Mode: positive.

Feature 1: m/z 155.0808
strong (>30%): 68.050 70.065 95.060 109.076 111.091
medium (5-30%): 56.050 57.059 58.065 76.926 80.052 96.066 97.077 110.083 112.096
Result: Likely formula C7H10N2O2 ([M+H]+, ion C7H11N2O2+). It comes off at 0.3 min.
Peak formulas, by exact mass: 56.050 C3H6N+ loss of C4H5NO2; 58.065 C3H8N+ loss of C4H3NO2; 68.050 C4H6N+ loss of C3H5NO2; 70.065 C4H8N+ loss of C3H3NO2; 95.060 C5H7N2+ loss of C2H4O2; 97.077 C5H9N2+ loss of C2H2O2; 109.076 C6H9N2+ loss of CH2O2; 111.091 C6H11N2+ loss of CO2

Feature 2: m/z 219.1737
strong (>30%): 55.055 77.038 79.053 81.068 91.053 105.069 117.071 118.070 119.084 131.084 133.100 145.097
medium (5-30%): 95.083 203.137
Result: The ion is C15H23O+. It comes off at 2.2 min.
Peak formulas, by exact mass: 55.055 C4H7+ loss of C11H16O; 77.038 C6H5+ loss of C9H18O; 79.053 C6H7+ loss of C9H16O; 91.053 C7H7+ loss of C8H16O; 105.069 C8H9+ loss of C7H14O; 119.084 C9H11+ loss of C6H12O; 131.084 C10H11+ loss of C5H12O; 133.100 C10H13+ loss of C5H10O

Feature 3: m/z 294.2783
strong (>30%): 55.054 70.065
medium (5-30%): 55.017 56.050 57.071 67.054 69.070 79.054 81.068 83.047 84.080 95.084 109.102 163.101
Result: The ion is C19H36NO+. It comes off at 4.4 min.
Peak formulas, by exact mass: 55.017 C3H3O+; 55.054 C4H7+; 56.050 C3H6N+; 57.071 C4H9+; 67.054 C5H7+; 69.070 C5H9+; 70.065 C4H8N+; 79.054 C6H7+; 81.068 C6H9+; 84.080 C5H10N+; 95.084 C7H11+ loss of C12H25NO; 109.102 C8H13+ loss of C11H23NO

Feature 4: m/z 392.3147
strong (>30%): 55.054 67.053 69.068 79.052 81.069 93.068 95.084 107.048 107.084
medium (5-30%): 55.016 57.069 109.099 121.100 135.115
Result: The ion is C24H42NO3+. It comes off at 3.6 min.
Peak formulas, by exact mass: 55.016 C3H3O+; 55.054 C4H7+; 57.069 C4H9+; 67.053 C5H7+; 81.069 C6H9+; 95.084 C7H11+; 107.048 C7H7O+; 107.084 C8H11+; 121.100 C9H13+; 135.115 C10H15+

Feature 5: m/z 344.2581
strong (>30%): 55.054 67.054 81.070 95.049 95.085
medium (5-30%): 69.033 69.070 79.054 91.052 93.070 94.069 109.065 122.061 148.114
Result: The ion is C22H34NO2+. It comes off at 4.1 min.
Peak formulas, by exact mass: 55.054 C4H7+; 67.054 C5H7+; 69.033 C4H5O+; 69.070 C5H9+; 79.054 C6H7+; 81.070 C6H9+; 93.070 C7H9+; 95.049 C6H7O+; 95.085 C7H11+; 109.065 C7H9O+; 122.061 C7H8NO+

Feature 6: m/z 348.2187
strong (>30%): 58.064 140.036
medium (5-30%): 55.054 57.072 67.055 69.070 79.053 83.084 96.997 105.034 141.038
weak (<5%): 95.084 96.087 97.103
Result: Likely formula C17H33NO4S ([M+H]+, ion C17H34NO4S+). It comes off at 2.1 min.
Ranked candidates for C17H33NO4S [M+H]+: 20% CCCCC=CCCCCCCCC(=O)N(C)CCS(=O)(=O)O (in silico); 80% none of these
Peak formulas, by exact mass: 55.054 C4H7+; 58.064 C3H8N+; 67.055 C5H7+; 69.070 C5H9+; 79.053 C6H7+; 95.084 C7H11+; 97.103 C7H13+; 105.034 C7H5O+; 140.036 C3H10NO3S+

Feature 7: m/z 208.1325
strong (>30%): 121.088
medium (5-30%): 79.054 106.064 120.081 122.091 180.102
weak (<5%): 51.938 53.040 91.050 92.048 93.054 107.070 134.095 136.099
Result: The ion is C12H18NO2+. It comes off at 0.8 min.
Peak formulas, by exact mass: 79.054 C6H7+ loss of C6H11NO2; 106.064 C7H8N+ loss of C5H10O2; 120.081 C8H10N+ loss of C4H8O2; 180.102 C10H14NO2+ loss of C2H4

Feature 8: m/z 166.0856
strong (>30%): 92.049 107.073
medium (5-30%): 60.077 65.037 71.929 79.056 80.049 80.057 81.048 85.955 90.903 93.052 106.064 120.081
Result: Likely formula C9H11NO2 ([M+H]+, ion C9H12NO2+). It comes off at 0.6 min.
Peak formulas, by exact mass: 65.037 C5H5+ loss of C4H7NO2; 79.056 C6H7+ loss of C3H5NO2; 80.049 C5H6N+ loss of C4H6O2; 92.049 C6H6N+ loss of C3H6O2; 106.064 C7H8N+ loss of C2H4O2; 120.081 C8H10N+ loss of CH2O2

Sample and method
Study organism: Marine sponges, algae and tunicates
Study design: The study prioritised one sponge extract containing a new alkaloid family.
Run details: extract: n-BuOH partition of EtOH extract; method: UPLC-QTOF MS/MS, Agilent 6545; material: marine sponge n-BuOH extract
Project: Marine Specimens Lab
MassIVE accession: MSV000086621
